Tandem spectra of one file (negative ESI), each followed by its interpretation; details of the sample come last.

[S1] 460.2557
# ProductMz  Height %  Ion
59.0138  92  C2H3O2-
71.0138  73  C3H3O2-
73.0293  11  C3H5O2-
85.0296  25  C4H5O2-
89.0246  58  C3H5O3-
101.0246  34  C4H5O3-
109.0296  19  C6H5O2-
113.0246  22  C5H5O3-
119.0352  12  C4H7O4-
125.0246  30  C6H5O3-
134.0372  9
159.0313  9
159.0455  40  C10H7O2-
161.0461  38  C6H9O5-
271.0249  15
281.0806  9
296.1054  17
299.0196  19
311.1290  79
417.2501  100  C21H37O8- loss of HNCO
418.2535  20
423.0714  11
Interpretation: Composition C22H38NO9-; not identified further. CE 27.5.

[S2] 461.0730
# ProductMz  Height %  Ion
59.0138  6  C2H3O2-
71.0139  7  C3H3O2-
75.0087  3  C2H3O3-
85.0296  9  C4H5O2-
93.0347  2  C6H5O-
95.0139  2  C5H3O2-
99.0089  4  C4H3O3-
107.0141  2
113.0246  13  C5H5O3-
159.0454  2  C10H7O2-
163.0042  2
175.0250  2  C6H7O6-
185.0610  3  C12H9O2-
187.0401  4  C11H7O3-
211.0400  2  C13H7O3-
213.0559  3  C13H9O3-
227.0348  3  C13H7O4-
229.0507  13  C13H9O4-
257.0457  8  C14H9O5-
285.0406  100  C15H9O6-
286.0444  7
461.0729  2  C21H17O12- precursor
Interpretation: [M-H]-, C21H18O12, O=C(O)C1OC(Oc2c(-c3ccc(O)cc3)oc3cc(O)cc(O)c3c2=O)C(O)C(O)C1O, Kaempferol 3-glucuronide [level 2] Isomers are not excluded. Class: Flavonoids. CE 27.5.

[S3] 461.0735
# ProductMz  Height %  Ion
59.0137  6  C2H3O2-
71.0139  8  C3H3O2-
75.0087  3  C2H3O3-
85.0295  11  C4H5O2-
87.0088  3  C3H3O3-
93.0344  4  C6H5O-
95.0139  3  C5H3O2-
99.0090  4  C4H3O3-
113.0247  16  C5H5O3-
125.0248  9
161.0243  3
169.0143  5
175.0250  4  C6H7O6-
185.0611  3  C12H9O2-
187.0399  4  C11H7O3-
227.0344  4  C13H7O4-
229.0506  12  C13H9O4-
255.0303  6
257.0460  7  C14H9O5-
283.0248  3
285.0407  100  C15H9O6-
286.0452  7
Interpretation: Kaempferol 3-glucuronide, C21H18O12, [M-H]-, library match (level 2). SMILES O=C(O)C1OC(Oc2c(-c3ccc(O)cc3)oc3cc(O)cc(O)c3c2=O)C(O)C(O)C1O Regioisomers cannot be ruled out by MS2. Belongs to Flavonoids. CE 27.5.

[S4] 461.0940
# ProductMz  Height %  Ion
59.0139  72  C2H3O2-
69.0347  20  C4H5O-
71.0139  80  C3H3O2-
73.0295  14  C3H5O2-
85.0294  15  C4H5O2-
88.9882  49  C2HO4-
89.0245  98  C3H5O3-
97.0296  20  C5H5O2-
99.0090  17  C4H3O3-
101.0245  17  C4H5O3-
107.0141  18
109.0296  15  C6H5O2-
123.0454  17  C7H7O2-
125.0246  100  C6H5O3-
135.0090  27
152.0121  17  C7H4O4-•
167.0350  58  C8H7O4-
169.0144  40  C7H5O5-
233.0668  35  C9H13O7-
293.0882  26  C11H17O9-
299.1126  25
429.1042  40
Interpretation: Tentative composition C18H21O14-. CE 27.5.

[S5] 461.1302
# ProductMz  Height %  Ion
59.0139  34  C2H3O2-
71.0139  7  C3H3O2-
89.0245  9  C3H5O3-
101.0245  6  C4H5O3-
111.0090  5  C5H3O3-
113.0243  3  C5H5O3-
119.0350  4  C4H7O4-
123.0089  5
125.0246  21  C6H5O3-
129.0560  5  C6H9O3-
151.0040  4
168.0067  9  C7H4O5-•
169.0145  37  C7H5O5-
211.0250  42  C9H7O6-
271.0461  60  C11H11O8-
272.0495  3
309.1195  22  C12H21O9-
331.0669  5  C13H15O10-
399.1290  6
401.1090  15  C17H21O11- loss of C2H4O2
443.1196  3  C19H23O12- loss of H2O
461.1305  100  C19H25O13- precursor
Interpretation: Composition C19H25O13-; not identified further. CE 27.5.

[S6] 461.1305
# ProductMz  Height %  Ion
59.0139  39  C2H3O2-
71.0138  20  C3H3O2-
89.0246  27  C3H5O3-
91.0189  8
99.0090  7  C4H3O3-
101.0244  12  C4H5O3-
108.0214  8
119.0347  7  C4H7O4-
123.0088  8
123.0453  29  C7H7O2-
125.0247  28  C6H5O3-
131.0826  7
137.0245  8  C7H5O3-
152.0116  12  C7H4O4-•
167.0351  100  C8H7O4-
168.0059  8
169.0143  34  C7H5O5-
211.0247  32  C9H7O6-
271.0460  42  C11H11O8-
309.1195  25  C12H21O9-
401.1095  11  C17H21O11- loss of C2H4O2
461.1303  82  C19H25O13- precursor
Interpretation: Composition C19H25O13-; not identified further. CE 27.5.

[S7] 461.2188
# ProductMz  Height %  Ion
94.0755  4
94.9827  4
101.1056  4
110.0010  5
111.0088  11  C5H3O3-
113.0249  4  C5H5O3-
124.0169  7  C6H4O3-•
125.0247  33  C6H5O3-
127.0035  5  C5H3O4-
136.9887  9
139.0034  11
140.0114  16  C6H4O4-•
151.0032  4
168.0066  27  C7H4O5-•
169.0145  36  C7H5O5-
229.0213  5
229.0420  6
285.0408  18
309.2078  10  C18H29O4-
386.8006  4
443.2128  5
461.2185  100  C25H33O8- precursor
Interpretation: C25H33O8-; most likely C25H34O8 as [M-H]-. No structure assigned. CE 27.5.

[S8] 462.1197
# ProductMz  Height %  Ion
57.0345  16  C3H5O-
69.0390  11
83.0139  11  C4H3O2-
109.0295  29  C6H5O2-
121.0298  15  C7H5O2-
123.0453  21  C7H7O2-
125.0246  98  C6H5O3-
137.0245  45  C7H5O3-
144.0459  24  C9H6NO-
145.0294  21  C9H5O2-
146.0614  61  C9H8NO-
151.0037  40
159.0456  14  C10H7O2-
178.9990  16
190.0510  50  C10H8NO3-
203.0716  17  C12H11O3-
245.0818  13  C14H13O4-
253.0503  20  C15H9O4-
271.0611  44  C15H11O5-
289.0719  85  C15H13O6-
300.0258  12
301.0355  100  C15H9O7-
Interpretation: Composition C25H20NO8-; not identified further. Class: Flavonoids. CE 27.5.

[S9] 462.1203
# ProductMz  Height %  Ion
57.0345  17  C3H5O-
109.0297  32  C6H5O2-
123.0453  24  C7H7O2-
125.0246  100  C6H5O3-
131.0375  11  C8H5NO-•
137.0244  40  C7H5O3-
144.0454  16  C9H6NO-
145.0298  24  C9H5O2-
146.0613  61  C9H8NO-
149.0244  12  C8H5O3-
159.0446  15  C10H7O2-
161.0607  13  C10H9O2-
187.0402  10  C11H7O3-
190.0510  58  C10H8NO3-
203.0712  17  C12H11O3-
245.0825  16  C14H13O4-
253.0504  25  C15H9O4-
271.0615  54  C15H11O5-
284.0279  18
289.0721  94  C15H13O6-
301.0351  17  C15H9O7-
462.1147  20  C25H20NO8- precursor
Interpretation: Composition C25H20NO8-; not identified further. Class: Flavonoids. CE 27.5.

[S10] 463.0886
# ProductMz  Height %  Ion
59.0138  5  C2H3O2-
125.0248  7  C6H5O3-
137.0245  11  C7H5O3-
163.0039  15
164.0117  4
175.0036  10
183.0454  6  C12H7O2-
187.0407  4  C11H7O3-
191.0353  4  C10H7O4-
211.0411  4  C13H7O3-
213.0201  4
227.0359  9  C13H7O4-
255.0299  12
256.0389  4
257.0447  7
272.0335  6
283.0252  77
284.0289  4
300.0278  10  C15H8O7-•
301.0000  9
301.0366  13  C15H9O7-
463.0900  100  C21H19O12- precursor
Interpretation: C21H19O12-; most likely C21H20O12 as [M-H]-. No structure assigned. CE 27.5.
Candidates for C21H20O12 [M-H]-, with the chance of each: 0.13 O=C1c2c(O)cc(O)cc2OC2Oc3cc(O)ccc3C12OC1OC(CO)C(O)C(O)C1O (in silico); 0.03 O=C1C(O)=CC(=C2Oc3cc(O)cc(O)c3C=C2OC2OC(CO)C(O)C(O)C2O)C=C1O (in silico); 0.84 none of these

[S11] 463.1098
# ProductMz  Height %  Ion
59.0138  20  C2H3O2-
71.0139  10  C3H3O2-
75.0088  36  C2H3O3-
89.0245  14  C3H5O3-
101.0246  9  C4H5O3-
107.0141  3
113.0247  7  C5H5O3-
119.0351  6  C4H7O4-
123.0087  4
125.0246  21  C6H5O3-
139.0036  3
140.0113  4
151.0039  4
168.0067  7  C7H4O5-•
169.0143  27  C7H5O5-
211.0250  26  C9H7O6-
271.0460  30  C11H11O8-
300.0288  3
311.0984  46  C11H19O10-
331.0675  4  C13H15O10-
387.0935  20  C16H19O11- loss of C2H4O3
463.1095  100  C18H23O14- precursor
Interpretation: C18H23O14-; most likely C18H24O14 as [M-H]-. No structure assigned. CE 27.5.

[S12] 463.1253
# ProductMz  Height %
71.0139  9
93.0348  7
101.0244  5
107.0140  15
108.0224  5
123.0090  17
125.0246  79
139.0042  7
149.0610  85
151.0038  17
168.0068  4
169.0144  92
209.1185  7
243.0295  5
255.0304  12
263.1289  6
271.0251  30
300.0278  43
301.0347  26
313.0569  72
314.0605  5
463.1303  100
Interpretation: Unassigned. CE 27.5.

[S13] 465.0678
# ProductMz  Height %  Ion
71.0139  8  C3H3O2-
85.0297  2  C4H5O2-
95.0139  3  C5H3O2-
107.0141  14
123.0090  13
124.0171  2
125.0246  73  C6H5O3-
139.0039  5
140.0118  5
151.0038  9
166.9985  2
168.0066  7
169.0144  100  C7H5O5-
170.0179  3
193.0145  5  C9H5O5-
211.0250  8  C9H7O6-
223.0248  3  C10H7O6-
295.0463  4  C13H11O8-
297.0614  5
313.0567  38  C13H13O9-
314.0607  3
465.0670  94  C20H17O13- precursor
Interpretation: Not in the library, but it fragments like [3,4,5-trihydroxy-6-(3,4,5-trihydroxybenzoyl)oxyoxan-2-yl]methyl 3,4,5-trihydroxybenzoate (O=C(OCC1OC(OC(=O)c2cc(O)c(O)c(O)c2)C(O)C(O)C1O)c1cc(O)c(O)c(O)c1) offset by -18.0106 = -H2O. (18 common, 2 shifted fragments) Ion formula C20H17O13-. The scaffold is a hypothesis. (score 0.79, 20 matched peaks). CE 27.5.

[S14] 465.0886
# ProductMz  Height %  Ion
71.0139  20  C3H3O2-
72.9932  7  C2HO3-
95.0139  6  C5H3O2-
107.0140  13
115.0039  40  C4H3O4-
123.0094  20
125.0246  88  C6H5O3-
133.0144  100  C4H5O5-
147.0455  6  C9H7O2-
149.0247  6  C8H5O3-
151.0037  10
153.0196  9  C7H5O4-
166.0279  7
166.9985  14
169.0145  99  C7H5O5-
175.0403  10  C10H7O3-
199.0404  9  C12H7O3-
217.0509  7  C12H9O4-
241.0513  18  C14H9O4-
285.0406  36  C15H9O6-
300.9997  42
313.0562  22  C13H13O9-
Interpretation: Tentative composition C17H21O15-. CE 27.5.

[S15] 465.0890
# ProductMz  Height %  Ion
59.0138  27  C2H3O2-
71.0138  20  C3H3O2-
73.0294  11  C3H5O2-
88.9880  10  C2HO4-
89.0245  10  C3H5O3-
107.0140  15
115.0041  27  C4H3O4-
117.0197  41  C4H5O4-
123.0091  14
125.0245  77  C6H5O3-
133.0144  75  C4H5O5-
141.0191  11  C6H5O4-
151.0035  14
165.0193  18  C8H5O4-
169.0144  100  C7H5O5-
177.0193  10  C9H5O4-
180.0431  10  C9H8O4-•
195.0661  23  C10H11O4-
211.0238  10
285.0402  32  C15H9O6-
313.0567  17  C13H13O9-
331.0674  25  C13H15O10-
Interpretation: Tentative composition C17H21O15-. CE 27.5.

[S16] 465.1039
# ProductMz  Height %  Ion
71.0139  9  C3H3O2-
85.0296  3  C4H5O2-
95.0140  3  C5H3O2-
107.0140  17
107.0503  7  C7H7O-
111.0089  3  C5H3O3-
113.0245  3  C5H5O3-
123.0090  16
125.0246  76  C6H5O3-
139.0038  7
140.0119  5
151.0039  11
168.0067  6
169.0144  100  C7H5O5-
170.0179  3
193.0149  4  C9H5O5-
211.0250  6  C9H7O6-
223.0247  3  C10H7O6-
295.0456  3
297.0618  4
313.0569  33  C13H13O9-
421.1144  17
Interpretation: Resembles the [M-H]- spectrum of Resveratrol 4'-(6-galloylglucoside) (O=C(OCC1OC(Oc2ccc(C=Cc3cc(O)cc(O)c3)cc2)C(O)C(O)C1O)c1cc(O)c(O)c(O)c1, m/z 541.1351); the precursor differs by -C6H4. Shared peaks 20, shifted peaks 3. Ion C21H21O12-, neutral C21H22O12. The formula is firmer than the structure. CE 27.5.

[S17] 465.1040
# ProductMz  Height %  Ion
57.0345  6  C3H5O-
83.0140  5  C4H3O2-
107.0141  10
123.0091  6
125.0246  100  C6H5O3-
149.0245  7  C8H5O3-
151.0038  24
153.0196  15  C7H5O4-
163.0038  4
169.0144  35  C7H5O5-
175.0403  10  C10H7O3-
177.0195  16  C9H5O4-
178.9987  10
199.0400  6  C12H7O3-
217.0505  8  C12H9O4-
241.0509  6  C14H9O4-
275.0566  5  C14H11O6-
285.0406  77  C15H9O6-
286.0450  7
300.9990  9
303.0511  66  C15H11O7-
313.0567  11  C13H13O9-
Interpretation: Level 3: C21H22O12 | [M-H]- | Taxifolin 7-glucoside or isomer | O=C1c2c(O)cc(OC3OC(CO)C(O)C(O)C3O)cc2OC(c2ccc(O)c(O)c2)C1O. Class: Flavonoids. CE 27.5.

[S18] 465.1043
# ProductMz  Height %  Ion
71.0139  7  C3H3O2-
85.0296  3  C4H5O2-
91.0191  3
93.0346  6
101.0246  2  C4H5O3-
107.0140  16
121.0297  4
123.0090  12
125.0246  80  C6H5O3-
126.0278  2
137.0247  10  C7H5O3-
139.0040  5
140.0118  3
151.0039  11
151.0402  27  C8H7O3-
168.0069  4
169.0144  100  C7H5O5-
170.0178  3
313.0568  54  C13H13O9-
314.0600  3
327.0726  4
465.1041  91  C21H21O12- precursor
Interpretation: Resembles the [M-H]- spectrum of Resveratrol 4'-(6-galloylglucoside) (O=C(OCC1OC(Oc2ccc(C=Cc3cc(O)cc(O)c3)cc2)C(O)C(O)C1O)c1cc(O)c(O)c(O)c1, m/z 541.1351); the precursor differs by -C6H4. (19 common, 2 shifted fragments) Ion C21H21O12-, neutral C21H22O12. The scaffold is a hypothesis. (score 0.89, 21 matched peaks). CE 27.5.

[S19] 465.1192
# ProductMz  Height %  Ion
83.0141  6  C4H3O2-
97.0296  6  C5H5O2-
109.0296  24  C6H5O2-
121.0297  8  C7H5O2-
123.0454  13  C7H7O2-
125.0247  33  C6H5O3-
132.0218  8
134.0376  10  C8H6O2-•
137.0245  31  C7H5O3-
145.0294  6  C9H5O2-
151.0401  6  C8H7O3-
160.0167  29
161.0243  7  C9H5O3-
165.0195  42  C8H5O4-
175.0402  34  C10H7O3-
193.0506  8  C10H9O4-
203.0715  11  C12H11O3-
205.0505  7  C11H9O4-
245.0821  14  C14H13O4-
289.0721  100  C15H13O6-
290.0749  6
299.0925  9  C17H15O5-
Interpretation: Composition C25H21O9-; not identified further. Class: Flavonoids. CE 27.5.

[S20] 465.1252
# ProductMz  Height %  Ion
59.0139  8  C2H3O2-
71.0139  8  C3H3O2-
89.0245  5  C3H5O3-
101.0246  4  C4H5O3-
107.0141  6
113.0246  2  C5H5O3-
123.0090  15
125.0246  34  C6H5O3-
139.0042  4
140.0119  3
151.0037  11
151.0614  3  C5H11O5-
168.0067  4
169.0144  45  C7H5O5-
170.0178  2
175.0404  4  C10H7O3-
199.0407  3  C12H7O3-
211.0250  15  C9H7O6-
271.0461  18  C11H11O8-
285.0400  6  C15H9O6-
313.0568  4  C13H13O9-
465.1252  100  C18H25O14- precursor
Interpretation: Composition C18H25O14-; not identified further. CE 27.5.

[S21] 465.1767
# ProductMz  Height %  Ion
59.0138  8  C2H3O2-
71.0138  7  C3H3O2-
85.0296  3
95.0140  3
101.0245  3
107.0140  11
111.0089  5  C5H3O3-
123.0090  21
124.0169  3
125.0246  44  C6H5O3-
136.9884  3
139.0038  9
140.0118  9
141.0197  2
151.0038  10
168.0065  15  C7H4O5-•
169.0144  56  C7H5O5-
211.0249  63  C9H7O6-
271.0461  94  C11H11O8-
272.0490  4
331.0674  3
465.1767  100  C23H29O10- precursor
Interpretation: C23H29O10-; most likely C23H30O10 as [M-H]-. No structure assigned. CE 27.5.

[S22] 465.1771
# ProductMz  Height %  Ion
69.1021  4
78.9590  2
123.0089  3
125.0247  5  C6H5O3-
140.0114  1
150.0325  3
152.9962  2
166.0276  6
169.0145  8  C7H5O5-
173.0611  2
175.0404  9  C10H7O3-
188.0483  2
189.0558  6  C11H9O3-
190.0636  18  C11H10O3-•
193.0145  2
194.0216  2
209.0094  14  C9H5O6-
259.1328  3
301.0002  3
303.1240  100  C17H19O5-
304.1276  8
465.1762  11  C23H29O10- precursor
Interpretation: C23H29O10-; most likely C23H30O10 as [M-H]-. No structure assigned. CE 27.5.

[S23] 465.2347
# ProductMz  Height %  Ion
59.0139  26  C2H3O2-
71.0139  62  C3H3O2-
73.0295  20  C3H5O2-
83.0140  8  C4H3O2-
85.0296  25  C4H5O2-
89.0246  21  C3H5O3-
95.0140  10  C5H3O2-
99.0089  9  C4H3O3-
101.0245  38  C4H5O3-
107.0140  13
113.0246  25  C5H5O3-
123.0090  18
125.0246  65  C6H5O3-
139.0038  7
151.0040  8
161.0457  26  C6H9O5-
165.0197  9  C8H5O4-
169.0144  80  C7H5O5-
300.9991  22
313.0572  24
333.1923  31  C16H29O7-
465.2340  100  C21H37O11- precursor
Interpretation: C21H37O11-; most likely C21H38O11 as [M-H]-. No structure assigned. CE 27.5.

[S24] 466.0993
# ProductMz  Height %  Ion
71.0139  3
107.0140  5
122.0375  13  C7H6O2-•
123.0090  5
125.0246  33  C6H5O3-
139.0040  2
140.0121  1
151.0040  4
152.0355  100  C7H6NO3-
153.0394  3
169.0144  43  C7H5O5-
170.0178  1
211.0247  1
313.0568  66  C13H13O9-
314.0599  4
466.0995  32  C20H20NO12- precursor
Interpretation: Composition C20H20NO12-; not identified further. Class: Benzene and substituted derivatives. CE 27.5.

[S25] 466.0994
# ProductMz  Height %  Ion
122.0375  9
125.0246  3
152.0355  100  C7H6NO3-
153.0389  3
169.0145  3
313.0570  4  C13H13O9-
Interpretation: C20H20NO12-; most likely C20H21NO12 as [M-H]-. No structure assigned. Class: Benzene and substituted derivatives. CE 27.5.

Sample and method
Species named by the depositors: Persicaria chinensis
MS platform: Q Exactive
Title: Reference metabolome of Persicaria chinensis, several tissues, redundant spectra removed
